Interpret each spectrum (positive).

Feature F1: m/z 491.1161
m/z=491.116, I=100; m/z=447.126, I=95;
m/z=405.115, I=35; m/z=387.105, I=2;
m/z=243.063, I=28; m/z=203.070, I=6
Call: C21H24NaO12+; most likely C21H24O12 as [M+Na]+. No structure assigned. Eluted at 5.0 min.
Annotated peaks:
- 491.116 precursor
- 447.126 C20H24NaO10+
- 405.115 C18H22NaO9+
- 243.063 C12H12NaO4+
- 203.070 C12H11O3+

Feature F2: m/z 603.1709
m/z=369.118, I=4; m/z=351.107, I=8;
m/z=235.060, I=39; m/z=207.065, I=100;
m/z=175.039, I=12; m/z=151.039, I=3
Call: C29H31O14+ fits the precursor and fragments; [M+H]+ of C29H30O14. Structure not assigned. Eluted at 5.0 min.
Annotated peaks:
- 351.107 C17H19O8+
- 235.060 C12H11O5+
- 207.065 C11H11O4+
- 175.039 C10H7O3+

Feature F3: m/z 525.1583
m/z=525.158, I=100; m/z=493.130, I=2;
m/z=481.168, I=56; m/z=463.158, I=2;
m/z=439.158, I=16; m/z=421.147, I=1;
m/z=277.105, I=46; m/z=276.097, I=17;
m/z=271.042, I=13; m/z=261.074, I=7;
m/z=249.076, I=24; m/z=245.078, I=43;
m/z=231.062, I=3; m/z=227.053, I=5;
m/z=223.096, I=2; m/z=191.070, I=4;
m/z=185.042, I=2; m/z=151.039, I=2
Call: C22H30NaO13+; most likely C22H30O13 as [M+Na]+. No structure assigned. Eluted at 5.0 min.
Annotated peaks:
- 525.158 precursor
- 481.168 C21H30NaO11+
- 463.158 C21H28NaO10+
- 439.158 C19H28NaO10+
- 277.105 C13H18NaO5+
- 276.097 C13H17NaO5+•
- 271.042 C9H12NaO8+
- 261.074 C12H14NaO5+
- 249.076 C13H13O5+
- 245.078 C12H14NaO4+
- 231.062 C11H12NaO4+
- 227.053 C8H12NaO6+
- 191.070 C11H11O3+

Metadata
Organism: Aloe camperi
Acquired on: Orbitrap Fusion
Sample: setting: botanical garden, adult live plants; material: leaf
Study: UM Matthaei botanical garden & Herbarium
Keywords: Plant peptides
